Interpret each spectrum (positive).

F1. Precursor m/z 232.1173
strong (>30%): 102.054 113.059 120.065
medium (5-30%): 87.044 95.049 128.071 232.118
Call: Likely formula C10H17NO5 ([M+H]+, ion C10H18NO5+). Elutes at 0.8 min.
Peaks:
  m/z 87.044 C4H7O2+
  m/z 95.049 C6H7O+
  m/z 102.054 C4H8NO2+
  m/z 113.059 C6H9O2+
  m/z 120.065 C4H10NO3+
  m/z 128.071 C6H10NO2+
  m/z 232.118 precursor
Possible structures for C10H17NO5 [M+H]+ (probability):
  0.21 CC(=CC(=O)N(O)CCCC(=O)O)CCO (in silico)
  0.79 not listed

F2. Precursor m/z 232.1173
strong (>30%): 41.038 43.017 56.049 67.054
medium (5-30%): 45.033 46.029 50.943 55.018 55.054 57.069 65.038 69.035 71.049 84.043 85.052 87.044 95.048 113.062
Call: Likely formula C10H17NO5 ([M+H]+, ion C10H18NO5+). Elutes at 0.8 min.
Peaks:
  m/z 41.038 C3H5+
  m/z 43.017 C2H3O+
  m/z 45.033 C2H5O+
  m/z 46.029 CH4NO+
  m/z 55.018 C3H3O+
  m/z 55.054 C4H7+
  m/z 56.049 C3H6N+
  m/z 57.069 C4H9+
  m/z 65.038 C5H5+
  m/z 67.054 C5H7+
  m/z 69.035 C4H5O+
  m/z 71.049 C4H7O+
  m/z 84.043 C4H6NO+
  m/z 87.044 C4H7O2+
  m/z 95.048 C6H7O+
Possible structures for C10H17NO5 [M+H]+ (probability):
  0.15 CC(=CC(=O)N(O)CCCC(=O)O)CCO (in silico)
  0.85 not listed

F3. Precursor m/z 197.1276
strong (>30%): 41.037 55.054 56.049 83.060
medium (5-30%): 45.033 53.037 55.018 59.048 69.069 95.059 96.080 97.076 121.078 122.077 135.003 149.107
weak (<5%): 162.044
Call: Likely formula C10H16N2O2 ([M+H]+, ion C10H17N2O2+). Elutes at 0.8 min.
Peaks:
  m/z 41.037 C3H5+
  m/z 45.033 C2H5O+
  m/z 53.037 C4H5+
  m/z 55.018 C3H3O+
  m/z 55.054 C4H7+
  m/z 56.049 C3H6N+
  m/z 59.048 C3H7O+
  m/z 69.069 C5H9+
  m/z 83.060 C4H7N2+
  m/z 95.059 C5H7N2+
  m/z 96.080 C6H10N+
  m/z 97.076 C5H9N2+
  m/z 149.107 C9H13N2+

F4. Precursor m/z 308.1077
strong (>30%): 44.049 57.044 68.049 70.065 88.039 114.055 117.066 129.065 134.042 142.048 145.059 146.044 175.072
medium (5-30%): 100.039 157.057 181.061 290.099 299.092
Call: The ion is C10H18N3O8+. Elutes at 0.8 min.
Peaks:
  m/z 44.049 C2H6N+
  m/z 57.044 C2H5N2+
  m/z 68.049 C4H6N+
  m/z 70.065 C4H8N+
  m/z 88.039 C3H6NO2+
  m/z 100.039 C4H6NO2+
  m/z 114.055 C5H8NO2+
  m/z 117.066 C4H9N2O2+
  m/z 129.065 C5H9N2O2+
  m/z 142.048 C6H8NO3+
  m/z 145.059 C5H9N2O3+
  m/z 146.044 C5H8NO4+
  m/z 175.072 C6H11N2O4+
  m/z 181.061 C8H9N2O3+
  m/z 290.099 C10H16N3O7+

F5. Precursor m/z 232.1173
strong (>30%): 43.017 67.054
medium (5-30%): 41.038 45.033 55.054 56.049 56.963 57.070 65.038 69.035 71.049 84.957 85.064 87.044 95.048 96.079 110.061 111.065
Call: Likely formula C10H17NO5 ([M+H]+, ion C10H18NO5+). Elutes at 0.8 min.
Peaks:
  m/z 41.038 C3H5+
  m/z 43.017 C2H3O+
  m/z 45.033 C2H5O+
  m/z 55.054 C4H7+
  m/z 56.049 C3H6N+
  m/z 57.070 C4H9+
  m/z 65.038 C5H5+
  m/z 67.054 C5H7+
  m/z 69.035 C4H5O+
  m/z 71.049 C4H7O+
  m/z 85.064 C5H9O+
  m/z 87.044 C4H7O2+
  m/z 95.048 C6H7O+
  m/z 96.079 C6H10N+
  m/z 110.061 C6H8NO+
Possible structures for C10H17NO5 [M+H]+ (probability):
  0.15 CC(=CC(=O)N(O)CCCC(=O)O)CCO (in silico)
  0.85 not listed

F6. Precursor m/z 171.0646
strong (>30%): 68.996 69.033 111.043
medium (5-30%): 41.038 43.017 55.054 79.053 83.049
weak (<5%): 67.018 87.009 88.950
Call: Likely formula C8H10O4 ([M+H]+, ion C8H11O4+). Elutes at 0.8 min.
Peaks:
  m/z 41.038 C3H5+
  m/z 43.017 C2H3O+
  m/z 55.054 C4H7+
  m/z 68.996 C3HO2+
  m/z 69.033 C4H5O+
  m/z 79.053 C6H7+
  m/z 83.049 C5H7O+
  m/z 111.043 C6H7O2+
Possible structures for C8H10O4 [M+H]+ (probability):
  0.06 [(1E,3E)-4-acetyloxybuta-1,3-dienyl] acetate, CC(=O)OC=CC=COC(C)=O
  0.05 4-acetyloxybut-2-ynyl acetate, CC(=O)OCC#CCOC(C)=O
  0.04 (5-methyl-2-methylidene-1,3-dioxol-4-yl)methyl acetate, C=C1OC(C)=C(COC(C)=O)O1
  0.04 (5-methylidene-2-oxooxan-4-yl) acetate, C=C1COC(=O)CC1OC(C)=O
  0.81 not listed

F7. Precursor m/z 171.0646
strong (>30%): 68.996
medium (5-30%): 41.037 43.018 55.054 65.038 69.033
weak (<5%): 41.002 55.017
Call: Likely formula C8H10O4 ([M+H]+, ion C8H11O4+). Elutes at 0.8 min.
Peaks:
  m/z 41.037 C3H5+
  m/z 43.018 C2H3O+
  m/z 55.054 C4H7+
  m/z 65.038 C5H5+
  m/z 68.996 C3HO2+
  m/z 69.033 C4H5O+
Possible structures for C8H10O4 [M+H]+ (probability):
  0.07 methyl 4-cyclopropyl-2,4-dioxobutanoate, COC(=O)C(=O)CC(=O)C1CC1
  0.05 methyl 2-hydroxy-4-oxocyclohex-2-ene-1-carboxylate, COC(=O)C1CCC(=O)C=C1O
  0.03 methyl 2,6-dioxocyclohexane-1-carboxylate, COC(=O)C1C(=O)CCCC1=O
  0.85 not listed

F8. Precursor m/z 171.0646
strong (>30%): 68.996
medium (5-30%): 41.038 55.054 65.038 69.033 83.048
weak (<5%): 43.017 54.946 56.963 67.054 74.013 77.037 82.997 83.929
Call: Likely formula C8H10O4 ([M+H]+, ion C8H11O4+). Elutes at 0.9 min.
Peaks:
  m/z 41.038 C3H5+
  m/z 43.017 C2H3O+
  m/z 55.054 C4H7+
  m/z 65.038 C5H5+
  m/z 68.996 C3HO2+
  m/z 69.033 C4H5O+
  m/z 83.048 C5H7O+
Possible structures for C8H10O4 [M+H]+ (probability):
  0.07 methyl 4-cyclopropyl-2,4-dioxobutanoate, COC(=O)C(=O)CC(=O)C1CC1
  0.05 methyl 2-hydroxy-4-oxocyclohex-2-ene-1-carboxylate, COC(=O)C1CCC(=O)C=C1O
  0.03 methyl 2,6-dioxocyclohexane-1-carboxylate, COC(=O)C1C(=O)CCCC1=O
  0.85 not listed

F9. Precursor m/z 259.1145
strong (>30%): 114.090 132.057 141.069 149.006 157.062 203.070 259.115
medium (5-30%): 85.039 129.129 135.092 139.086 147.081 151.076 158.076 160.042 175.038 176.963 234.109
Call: No confident match or formula. Elutes at 0.9 min.

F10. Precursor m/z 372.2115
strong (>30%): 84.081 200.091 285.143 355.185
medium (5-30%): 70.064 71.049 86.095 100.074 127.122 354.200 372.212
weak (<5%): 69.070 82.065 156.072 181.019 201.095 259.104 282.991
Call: Likely formula C17H29N3O6 ([M+H]+, ion C17H30N3O6+). Class: Carboxylic acids and derivatives. Elutes at 0.9 min.
Peaks:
  m/z 69.070 C5H9+
  m/z 70.064 C4H8N+
  m/z 71.049 C4H7O+
  m/z 82.065 C5H8N+
  m/z 84.081 C5H10N+
  m/z 86.095 C5H12N+
  m/z 100.074 C5H10NO+
  m/z 127.122 C7H15N2+
  m/z 200.091 C9H14NO4+
  m/z 285.143 C13H21N2O5+
  m/z 354.200 C17H28N3O5+
  m/z 355.185 C17H27N2O6+
  m/z 372.212 precursor

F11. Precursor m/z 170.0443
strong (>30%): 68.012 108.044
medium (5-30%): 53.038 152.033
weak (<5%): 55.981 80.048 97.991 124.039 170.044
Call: Likely formula C7H7NO4 ([M+H]+, ion C7H8NO4+). Elutes at 1.0 min.
Peaks:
  m/z 53.038 C4H5+
  m/z 68.012 C3H2NO+
  m/z 108.044 C6H6NO+
  m/z 152.033 C7H6NO3+
  m/z 170.044 precursor

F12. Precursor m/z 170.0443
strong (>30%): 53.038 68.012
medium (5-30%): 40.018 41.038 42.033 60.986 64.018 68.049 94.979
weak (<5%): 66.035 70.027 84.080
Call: Likely formula C7H7NO4 ([M+H]+, ion C7H8NO4+). Elutes at 1.0 min.
Peaks:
  m/z 40.018 C2H2N+
  m/z 41.038 C3H5+
  m/z 42.033 C2H4N+
  m/z 53.038 C4H5+
  m/z 64.018 C4H2N+
  m/z 68.012 C3H2NO+
  m/z 68.049 C4H6N+

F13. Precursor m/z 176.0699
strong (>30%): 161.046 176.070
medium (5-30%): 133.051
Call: Likely formula C10H9NO2 ([M+H]+, ion C10H10NO2+). Elutes at 1.0 min.
Possible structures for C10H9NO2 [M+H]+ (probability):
  0.28 5-methoxyisoquinolin-6-ol, COc1c(O)ccc2cnccc12
  0.04 5-methoxyisoquinolin-4-ol, COc1cccc2cncc(O)c12
  0.68 not listed

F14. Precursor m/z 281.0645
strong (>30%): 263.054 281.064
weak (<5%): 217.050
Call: Likely formula C13H12O7 ([M+H]+, ion C13H13O7+). Elutes at 1.0 min.
Peaks:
  m/z 217.050 C12H9O4+
  m/z 263.054 C13H11O6+
  m/z 281.064 precursor

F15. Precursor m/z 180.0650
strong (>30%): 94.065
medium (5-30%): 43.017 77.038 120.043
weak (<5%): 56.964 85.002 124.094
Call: Likely formula C9H9NO3 ([M+H]+, ion C9H10NO3+). Elutes at 1.0 min.
Peaks:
  m/z 43.017 C2H3O+
  m/z 77.038 C6H5+
  m/z 94.065 C6H8N+
  m/z 120.043 C7H6NO+
Possible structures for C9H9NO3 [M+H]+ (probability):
  0.30 4-Acetamidobenzoic acid, CC(=O)Nc1ccc(C(=O)O)cc1
  0.04 3-acetamidobenzoic acid, CC(=O)Nc1cccc(C(=O)O)c1
  0.66 not listed

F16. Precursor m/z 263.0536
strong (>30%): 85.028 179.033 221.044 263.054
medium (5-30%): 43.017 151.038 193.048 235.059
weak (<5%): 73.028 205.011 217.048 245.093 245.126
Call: Likely formula C13H10O6 ([M+H]+, ion C13H11O6+). Elutes at 1.0 min.
Peaks:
  m/z 43.017 C2H3O+
  m/z 85.028 C4H5O2+
  m/z 151.038 C8H7O3+
  m/z 179.033 C9H7O4+
  m/z 193.048 C10H9O4+
  m/z 221.044 C11H9O5+
  m/z 235.059 C12H11O5+
  m/z 263.054 precursor
Possible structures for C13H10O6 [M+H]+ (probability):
  0.34 CC1=CC(=O)C(=Cc2c(O)cc(C)oc2=O)C(=O)O1
  0.06 Erubescenschromone A, CC1=CC(=O)C2(COc3cc(O)c(O)cc3C2=O)O1
  0.60 not listed

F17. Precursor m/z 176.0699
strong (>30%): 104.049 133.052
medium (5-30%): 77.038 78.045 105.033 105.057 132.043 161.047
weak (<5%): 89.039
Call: Likely formula C10H9NO2 ([M+H]+, ion C10H10NO2+). Elutes at 1.0 min.
Peaks:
  m/z 77.038 C6H5+
  m/z 104.049 C7H6N+
  m/z 105.033 C7H5O+
  m/z 132.043 C8H6NO+

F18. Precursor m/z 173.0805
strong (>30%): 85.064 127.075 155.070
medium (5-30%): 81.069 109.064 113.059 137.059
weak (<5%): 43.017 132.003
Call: Likely formula C8H12O4 ([M+H]+, ion C8H13O4+). Elutes at 1.0 min.
Peaks:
  m/z 43.017 C2H3O+
  m/z 81.069 C6H9+
  m/z 85.064 C5H9O+
  m/z 109.064 C7H9O+
  m/z 113.059 C6H9O2+
  m/z 127.075 C7H11O2+
  m/z 137.059 C8H9O2+
  m/z 155.070 C8H11O3+

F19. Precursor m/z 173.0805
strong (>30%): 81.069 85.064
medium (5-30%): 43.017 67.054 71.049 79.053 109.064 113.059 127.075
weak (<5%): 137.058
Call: Likely formula C8H12O4 ([M+H]+, ion C8H13O4+). Elutes at 1.0 min.
Peaks:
  m/z 43.017 C2H3O+
  m/z 67.054 C5H7+
  m/z 71.049 C4H7O+
  m/z 79.053 C6H7+
  m/z 81.069 C6H9+
  m/z 85.064 C5H9O+
  m/z 109.064 C7H9O+
  m/z 113.059 C6H9O2+
  m/z 127.075 C7H11O2+

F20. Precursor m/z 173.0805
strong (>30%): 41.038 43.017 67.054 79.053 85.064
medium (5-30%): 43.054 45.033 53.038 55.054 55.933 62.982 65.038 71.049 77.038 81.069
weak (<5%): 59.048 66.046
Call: Likely formula C8H12O4 ([M+H]+, ion C8H13O4+). Elutes at 1.0 min.
Peaks:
  m/z 41.038 C3H5+
  m/z 43.017 C2H3O+
  m/z 43.054 C3H7+
  m/z 45.033 C2H5O+
  m/z 53.038 C4H5+
  m/z 55.054 C4H7+
  m/z 59.048 C3H7O+
  m/z 65.038 C5H5+
  m/z 67.054 C5H7+
  m/z 71.049 C4H7O+
  m/z 77.038 C6H5+
  m/z 79.053 C6H7+
  m/z 81.069 C6H9+
  m/z 85.064 C5H9O+

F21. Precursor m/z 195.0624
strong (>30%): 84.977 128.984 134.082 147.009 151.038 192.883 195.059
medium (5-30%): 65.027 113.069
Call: Unassigned. Elutes at 1.0 min.

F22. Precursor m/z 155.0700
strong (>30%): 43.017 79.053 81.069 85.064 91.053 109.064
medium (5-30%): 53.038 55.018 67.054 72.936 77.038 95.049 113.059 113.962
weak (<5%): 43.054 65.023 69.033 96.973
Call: The ion is C8H11O3+. Possibly an in-source product of F18. Elutes at 1.0 min.
Peaks:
  m/z 43.017 C2H3O+
  m/z 43.054 C3H7+
  m/z 53.038 C4H5+
  m/z 55.018 C3H3O+
  m/z 65.023 CH5O3+
  m/z 67.054 C5H7+
  m/z 69.033 C4H5O+
  m/z 77.038 C6H5+
  m/z 79.053 C6H7+
  m/z 81.069 C6H9+
  m/z 85.064 C5H9O+
  m/z 91.053 C7H7+
  m/z 95.049 C6H7O+
  m/z 109.064 C7H9O+
  m/z 113.059 C6H9O2+

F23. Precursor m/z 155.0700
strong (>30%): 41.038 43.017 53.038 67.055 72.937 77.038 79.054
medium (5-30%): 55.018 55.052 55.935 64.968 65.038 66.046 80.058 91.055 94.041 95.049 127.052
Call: The ion is C8H11O3+. Co-elutes with F18, which gives this ion as a fragment: possibly formed in the source. Elutes at 1.1 min.
Peaks:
  m/z 41.038 C3H5+
  m/z 43.017 C2H3O+
  m/z 53.038 C4H5+
  m/z 55.018 C3H3O+
  m/z 55.052 C4H7+
  m/z 65.038 C5H5+
  m/z 67.055 C5H7+
  m/z 77.038 C6H5+
  m/z 79.054 C6H7+
  m/z 91.055 C7H7+
  m/z 95.049 C6H7O+

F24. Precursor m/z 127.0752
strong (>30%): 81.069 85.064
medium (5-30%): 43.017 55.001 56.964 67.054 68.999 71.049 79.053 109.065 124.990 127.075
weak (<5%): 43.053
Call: Likely formula C7H10O2 ([M+H]+, ion C7H11O2+). Elutes at 1.1 min.
Peaks:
  m/z 43.017 C2H3O+
  m/z 43.053 C3H7+
  m/z 67.054 C5H7+
  m/z 68.999 C3HO2+
  m/z 71.049 C4H7O+
  m/z 79.053 C6H7+
  m/z 81.069 C6H9+
  m/z 85.064 C5H9O+
  m/z 109.065 C7H9O+
  m/z 127.075 precursor

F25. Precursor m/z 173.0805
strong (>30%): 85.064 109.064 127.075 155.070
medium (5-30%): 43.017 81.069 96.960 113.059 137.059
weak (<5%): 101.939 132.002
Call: Likely formula C8H12O4 ([M+H]+, ion C8H13O4+). Elutes at 1.1 min.
Peaks:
  m/z 43.017 C2H3O+
  m/z 81.069 C6H9+
  m/z 85.064 C5H9O+
  m/z 109.064 C7H9O+
  m/z 113.059 C6H9O2+
  m/z 127.075 C7H11O2+
  m/z 137.059 C8H9O2+
  m/z 155.070 C8H11O3+

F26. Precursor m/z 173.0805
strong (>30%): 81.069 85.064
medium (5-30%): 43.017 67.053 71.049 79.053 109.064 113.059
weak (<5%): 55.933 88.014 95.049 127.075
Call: Likely formula C8H12O4 ([M+H]+, ion C8H13O4+). Elutes at 1.1 min.
Peaks:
  m/z 43.017 C2H3O+
  m/z 67.053 C5H7+
  m/z 71.049 C4H7O+
  m/z 79.053 C6H7+
  m/z 81.069 C6H9+
  m/z 85.064 C5H9O+
  m/z 95.049 C6H7O+
  m/z 109.064 C7H9O+
  m/z 113.059 C6H9O2+
  m/z 127.075 C7H11O2+

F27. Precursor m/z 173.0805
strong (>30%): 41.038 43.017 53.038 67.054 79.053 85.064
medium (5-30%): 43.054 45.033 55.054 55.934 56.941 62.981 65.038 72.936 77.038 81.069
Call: Likely formula C8H12O4 ([M+H]+, ion C8H13O4+). Elutes at 1.1 min.
Peaks:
  m/z 41.038 C3H5+
  m/z 43.017 C2H3O+
  m/z 43.054 C3H7+
  m/z 45.033 C2H5O+
  m/z 53.038 C4H5+
  m/z 55.054 C4H7+
  m/z 65.038 C5H5+
  m/z 67.054 C5H7+
  m/z 77.038 C6H5+
  m/z 79.053 C6H7+
  m/z 81.069 C6H9+
  m/z 85.064 C5H9O+

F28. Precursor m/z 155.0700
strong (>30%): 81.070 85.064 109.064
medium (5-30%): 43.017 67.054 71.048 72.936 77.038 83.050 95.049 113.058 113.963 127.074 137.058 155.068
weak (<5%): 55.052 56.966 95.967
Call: The ion is C8H11O3+. Elutes at 1.1 min.
Peaks:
  m/z 43.017 C2H3O+
  m/z 55.052 C4H7+
  m/z 67.054 C5H7+
  m/z 71.048 C4H7O+
  m/z 77.038 C6H5+
  m/z 81.070 C6H9+
  m/z 83.050 C5H7O+
  m/z 85.064 C5H9O+
  m/z 95.049 C6H7O+
  m/z 109.064 C7H9O+
  m/z 113.058 C6H9O2+
  m/z 127.074 C7H11O2+
  m/z 137.058 C8H9O2+
  m/z 155.068 precursor

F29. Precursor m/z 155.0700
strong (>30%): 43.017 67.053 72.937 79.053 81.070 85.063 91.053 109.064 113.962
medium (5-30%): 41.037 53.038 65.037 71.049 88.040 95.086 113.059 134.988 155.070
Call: The ion is C8H11O3+. Elutes at 1.1 min.
Peaks:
  m/z 41.037 C3H5+
  m/z 43.017 C2H3O+
  m/z 53.038 C4H5+
  m/z 65.037 C5H5+
  m/z 67.053 C5H7+
  m/z 71.049 C4H7O+
  m/z 79.053 C6H7+
  m/z 81.070 C6H9+
  m/z 85.063 C5H9O+
  m/z 91.053 C7H7+
  m/z 109.064 C7H9O+
  m/z 113.059 C6H9O2+
  m/z 155.070 precursor

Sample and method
Species: Penicillium atrosanguineum
Mass spectrometer: 6545 Q-TOF LC/MS
Genotype: wild type
Extract: methanol 1:1
Time: 11 days
Medium: YES
Strain: 34669
Project: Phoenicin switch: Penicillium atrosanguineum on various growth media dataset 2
